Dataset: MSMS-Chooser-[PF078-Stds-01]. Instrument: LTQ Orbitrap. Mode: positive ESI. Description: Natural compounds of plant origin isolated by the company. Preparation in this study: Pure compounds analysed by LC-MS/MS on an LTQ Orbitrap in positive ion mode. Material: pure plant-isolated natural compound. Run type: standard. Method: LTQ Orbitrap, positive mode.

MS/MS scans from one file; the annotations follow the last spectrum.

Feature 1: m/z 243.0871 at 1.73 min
84.960 20
86.956 2
86.964 1
102.970 1
156.839 1
162.973 4
164.969 3
170.071 1 C10H8N3+ (C2H3NO2 lost)
172.087 23 C10H10N3+ (C2HNO2 lost)
180.984 10
182.979 9
198.066 5 C11H8N3O+ (CH3NO lost)
198.994 1
200.082 5 C11H10N3O+ (HNCO lost)
200.826 1
200.990 1
216.056 1
216.076 21 C11H10N3O2+ (HCN lost)
243.087 100 C12H11N4O2+ precursor
Feature 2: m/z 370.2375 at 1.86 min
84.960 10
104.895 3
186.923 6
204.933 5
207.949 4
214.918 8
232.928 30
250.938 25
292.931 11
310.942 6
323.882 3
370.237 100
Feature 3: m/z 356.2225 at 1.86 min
54.006 5
120.125 7
278.189 16 C20H24N+ (C2H6O3 lost)
279.172 7
288.922 9
296.200 26 C20H26NO+ (C2H4O2 lost)
303.797 8
314.212 59 C20H28NO2+ (C2H2O lost)
338.212 25 C22H28NO2+ (H2O lost)
356.222 100 C22H30NO3+ precursor
Feature 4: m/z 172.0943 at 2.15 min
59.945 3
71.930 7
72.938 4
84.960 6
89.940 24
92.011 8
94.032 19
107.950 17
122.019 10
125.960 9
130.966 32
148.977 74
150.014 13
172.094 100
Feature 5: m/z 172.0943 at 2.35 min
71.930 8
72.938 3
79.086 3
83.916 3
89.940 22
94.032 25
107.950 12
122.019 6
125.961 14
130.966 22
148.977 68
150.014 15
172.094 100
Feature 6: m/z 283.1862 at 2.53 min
64.021 5
70.062 5
70.065 27 C4H8N+
82.036 5
84.960 5
134.082 6 C5H12NO3+
144.102 17 C7H14NO2+
162.112 98 C7H16NO3+
243.941 5
283.186 100 C11H27N2O6+ precursor
Feature 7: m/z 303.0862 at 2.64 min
59.937 3
62.019 8
115.000 4
155.049 6 C11H7O+
183.044 9 C12H7O2+
200.047 11 C12H8O3+•
201.054 16 C12H9O3+
223.942 5
224.946 4
225.938 4
228.041 34 C13H8O4+•
229.049 23 C13H9O4+ (C3H6O2 lost)
243.065 100 C14H11O4+ (C2H4O2 lost)
270.053 5
287.053 5
303.086 64 C16H15O6+ precursor
Feature 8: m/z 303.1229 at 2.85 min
62.019 12
81.070 10 C6H9+
101.060 28 C5H9O2+
103.054 10 C8H7+
111.044 37 C6H7O2+
121.065 51 C8H9O+
123.044 13 C7H7O2+
125.059 10 C7H9O2+
129.054 21 C6H9O3+
131.049 15 C9H7O+
137.060 79 C8H9O2+
139.111 27 C9H15O+
149.059 33 C9H9O2+
151.075 16 C9H11O2+
153.055 13 C8H9O3+
157.122 17
165.070 13 C13H9+
167.070 27 C9H11O3+
168.057 14 C12H8O+•
179.070 26 C10H11O3+
181.086 64 C10H13O3+
183.080 45 C13H11O+
196.052 13 C13H8O2+•
197.059 11 C13H9O2+
211.075 95 C14H11O2+ (C3H8O3 lost)
212.083 10 C14H12O2+•
224.945 11
225.091 13 C15H13O2+ (C2H6O3 lost)
228.078 14 C14H12O3+•
239.070 25 C15H11O3+ (C2H8O2 lost)
243.101 74 C15H15O3+ (C2H4O2 lost)
256.072 17 C15H12O4+•
271.096 53 C16H15O4+ (CH4O lost)
272.103 14 C16H16O4+•
288.099 13 C16H16O5+•
303.122 100 C17H19O5+ precursor
Feature 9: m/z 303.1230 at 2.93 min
91.054 6 C7H7+
103.054 4 C8H7+
107.049 6 C7H7O+
109.065 5 C7H9O+
121.065 40 C8H9O+
123.044 5 C7H7O2+
131.049 12 C9H7O+
137.060 48 C8H9O2+
149.060 18 C9H9O2+
151.075 16 C9H11O2+
153.055 8 C8H9O3+
163.075 6 C10H11O2+
165.070 6 C13H9+
167.070 11 C9H11O3+
168.057 7
179.070 17 C10H11O3+
181.086 28 C10H13O3+
183.080 37 C13H11O+
193.065 4 C14H9O+
196.052 6
197.060 5 C13H9O2+
210.067 4
211.075 67 C14H11O2+ (C3H8O3 lost)
213.054 5 C13H9O3+ (C4H10O2 lost)
225.090 8 C15H13O2+ (C2H6O3 lost)
227.071 4 C14H11O3+ (C3H8O2 lost)
228.078 8 C14H12O3+•
239.070 20 C15H11O3+ (C2H8O2 lost)
241.050 5 C14H9O4+ (C3H10O lost)
243.101 50 C15H15O3+ (C2H4O2 lost)
253.085 5 C16H13O3+ (CH6O2 lost)
256.073 12 C15H12O4+•
271.096 39 C16H15O4+ (CH4O lost)
272.104 13 C16H16O4+•
288.098 12 C16H16O5+•
303.122 100 C17H19O5+ precursor
Feature 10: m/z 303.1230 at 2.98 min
69.070 6 C5H9+
87.044 12 C4H7O2+
91.055 8 C7H7+
107.049 6 C7H7O+
109.065 6 C7H9O+
115.039 14 C5H7O3+
121.065 44 C8H9O+
123.044 7 C7H7O2+
131.049 9 C9H7O+
135.117 9 C10H15+
137.060 52 C8H9O2+
149.060 18 C9H9O2+
151.075 15 C9H11O2+
153.055 6 C8H9O3+
153.127 13
165.069 8 C13H9+
167.070 10 C9H11O3+
168.057 9 C12H8O+•
171.138 6
179.070 15 C10H11O3+
181.086 29 C10H13O3+
183.080 39 C13H11O+
196.052 7
207.043 7
211.075 83 C14H11O2+ (C3H8O3 lost)
212.084 7
213.054 7 C13H9O3+ (C4H10O2 lost)
225.090 9 C15H13O2+ (C2H6O3 lost)
228.078 10 C14H12O3+•
239.070 18 C15H11O3+ (C2H8O2 lost)
243.101 51 C15H15O3+ (C2H4O2 lost)
256.072 15 C15H12O4+•
271.096 35 C16H15O4+ (CH4O lost)
272.103 11 C16H16O4+•
288.099 10 C16H16O5+•
303.122 100 C17H19O5+ precursor
Feature 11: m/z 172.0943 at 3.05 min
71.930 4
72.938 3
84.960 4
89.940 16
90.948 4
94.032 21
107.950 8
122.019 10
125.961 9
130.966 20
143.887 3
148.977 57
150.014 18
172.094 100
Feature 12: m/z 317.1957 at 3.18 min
55.055 17 C4H7+
67.055 9
69.070 27 C5H9+
71.050 6 C4H7O+
77.896 6
81.071 8 C6H9+
83.049 24 C5H7O+
83.086 6 C6H11+
93.070 15 C7H9+
95.086 8 C7H11+
97.065 6 C6H9O+
101.060 90 C5H9O2+
107.085 13 C8H11+
111.044 100
129.054 71 C6H9O3+
135.117 48 C10H15+
147.064 29 C6H11O4+
153.127 47 C10H17O+
171.138 42
271.204 6
273.344 6
281.173 29 C16H25O4+ (2 H2O lost)
299.184 21 C16H27O5+ (H2O lost)
Feature 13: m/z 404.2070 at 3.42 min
57.034 2
69.034 13 C4H5O+
81.034 2
83.050 5 C5H7O+
85.029 3
87.044 1
91.055 1
93.070 10 C7H9+
99.044 1
105.070 100 C8H9+
111.044 4
119.049 2
121.065 42 C8H9O+
129.055 6 C6H9O3+
147.065 7 C6H11O4+
267.122 5 C14H19O5+
387.180 13 C22H27O6+ (NH3 lost)
Feature 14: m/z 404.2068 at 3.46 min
52.894 4
57.035 5
69.034 12 C4H5O+
93.070 8 C7H9+
105.070 100 C8H9+
111.044 7 C6H7O2+
120.934 6
121.065 38 C8H9O+
132.091 7
147.065 9 C6H11O4+
237.950 9
351.321 6
387.179 16 C22H27O6+ (NH3 lost)
Feature 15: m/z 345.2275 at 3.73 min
55.055 18 C4H7+
83.049 24 C5H7O+
83.086 17 C6H11+
95.085 12 C7H11+
97.101 14 C7H13+
101.060 96 C5H9O2+
107.086 14 C8H11+
111.044 100 C6H7O2+
129.055 75 C6H9O3+
147.065 19 C6H11O4+
148.108 11
163.148 30 C12H19+
170.818 10
181.158 30 C12H21O+
199.168 39 C12H23O2+
309.205 14 C18H29O4+ (2 H2O lost)
327.216 25 C18H31O5+ (H2O lost)
Feature 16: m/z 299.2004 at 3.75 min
54.043 5
90.977 24
95.086 6 C7H11+
131.085 7 C10H11+
145.101 77 C11H13+
147.116 6 C11H15+
197.132 8 C15H17+
299.200 100 C20H27O2+ precursor
Feature 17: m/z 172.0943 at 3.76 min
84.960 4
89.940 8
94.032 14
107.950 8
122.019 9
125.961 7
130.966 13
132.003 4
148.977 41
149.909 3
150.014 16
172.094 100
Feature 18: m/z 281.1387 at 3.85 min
57.034 10 C3H5O+
61.029 7 C2H5O2+
69.034 41 C4H5O+
71.050 3
73.029 2
81.034 5 C5H5O+
83.050 7 C5H7O+
84.960 3
85.029 14 C4H5O2+
87.045 2
91.039 6 C3H7O3+
91.055 2
99.044 2
105.070 2
107.086 54 C8H11+
111.044 9 C6H7O2+
119.086 8 C9H11+
129.055 11 C6H9O3+
135.081 100 C9H11O+
147.065 9 C6H11O4+
157.897 2
206.219 2
281.141 3 C15H21O5+ precursor

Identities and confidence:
1 (243.0871): lumichrome, Cc1cc2nc3[nH]c(=O)[nH]c(=O)c3nc2cc1C or a close isomer (C12H10N4O2, [M+H]+). Class: Pteridines and derivatives. Estimated probability 0.91.
Chance of each structure for C12H10N4O2 [M+H]+: lumichrome, Cc1cc2nc3[nH]c(=O)[nH]c(=O)c3nc2cc1C: 0.36 | Cc1cc2nc3[nH]c(=O)c(=O)[nH]c3nc2cc1C: 0.05 | not listed: 0.59
2 (370.2375): No confident match or formula.
3 (356.2225): Ion formula C22H30NO3+; adduct and structure open.
4 (172.0943): No annotation.
5 (172.0943): Unassigned.
6 (283.1862): Ion C11H27N2O6+, likely [M+H]+ of C11H26N2O6; structure open.
Chance of each structure for C11H26N2O6 [M+H]+: Bis-tris propane, OCC(CO)(CO)NCCCNC(CO)(CO)CO: 0.30 | OCC(O)C(O)CNCCCNCC(O)C(O)CO (in silico): 0.04 | CCC(N(CO)C(CO)CO)N(CO)C(CO)CO: 0.04 | not listed: 0.62
7 (303.0862): Ion C16H15O6+, likely [M+H]+ of C16H14O6; structure open.
8 (303.1229): Ion C17H19O5+, likely [M+H]+ of C17H18O5; structure open. Estimated probability 0.81.
9 (303.1230): Ion C17H19O5+, likely [M+H]+ of C17H18O5; structure open.
10 (303.1230): Ion C17H19O5+, likely [M+H]+ of C17H18O5; structure open. Estimated probability 0.82.
11 (172.0943): No confident match or formula.
12 (317.1957): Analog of 3-hydroxydecanoyl glutamic acid (CCCCCCCC(O)CC(=O)NC(CCC(=O)O)C(=O)O); mass difference -0.9952, +CH -N. Formula C16H28O6, [M+H]+. The scaffold is a hypothesis.
13 (404.2070): Ion C22H30NO6+, likely [M+NH4]+ of C22H26O6; structure open. Estimated probability 0.97.
Chance of each structure for C22H26O6 [M+NH4]+: Cc1ccc(C2OC3COC(c4ccc(C)cc4)OC3C(C(O)CO)O2)cc1: 0.47 | Cc1ccc(C2OCC(C(O)C(O)C3COC(c4ccc(C)cc4)O3)O2)cc1: 0.09 | Cc1ccccc1C1OC2COC(c3ccccc3C)OC2C(C(O)CO)O1: 0.04 | Cc1ccc(C2OCC(C3OC(c4ccc(C)cc4)OC3C(O)CO)O2)cc1: 0.03 | not listed: 0.37
14 (404.2068): Ion C22H30NO6+, likely [M+NH4]+ of C22H26O6; structure open. Estimated probability 0.94.
Chance of each structure for C22H26O6 [M+NH4]+: Cc1ccc(C2OC3COC(c4ccc(C)cc4)OC3C(C(O)CO)O2)cc1: 0.47 | Cc1ccc(C2OCC(C(O)C(O)C3COC(c4ccc(C)cc4)O3)O2)cc1: 0.09 | Cc1ccccc1C1OC2COC(c3ccccc3C)OC2C(C(O)CO)O1: 0.04 | Cc1ccc(C2OCC(C3OC(c4ccc(C)cc4)OC3C(O)CO)O2)cc1: 0.03 | not listed: 0.37
15 (345.2275): Ion C18H33O6+, likely [M+H]+ of C18H32O6; structure open.
Chance of each structure for C18H32O6 [M+H]+: O=C(O)CCCCCCCCCCCOC(=O)CCCCC(=O)O (in silico): 0.12 | not listed: 0.88
16 (299.2004): Ion formula C20H27O2+; adduct and structure open. Estimated probability 0.93.
Chance of each structure for C20H26O2 [M+H]+: CC12CCC3C(CCC4=CC(=O)C5CC5C43C)C1CCC2=O: 0.20 | C#CC(C(C)=CC1C=CCC1)C1(C(=O)O)C(C=CC)C1(C)C: 0.04 | C1=CC(C2(C3=CCCC3)COC2(C2CC=CC2)C2CO2)CC1: 0.04 | not listed: 0.72
17 (172.0943): Unknown.
18 (281.1387): Ion formula C15H21O5+; adduct and structure open.
Chance of each structure for C15H22O6 [M+H-H2O]+: Cc1ccc(C2OC(CO)C(O)C(C(O)CO)O2)cc1C: 0.27 | Cc1ccc(C2OCC(O)C(C(O)C(O)CO)O2)cc1C: 0.09 | Cc1ccc(C2OCC(O)C(C(O)C(O)CO)O2)c(C)c1: 0.07 | not listed: 0.57
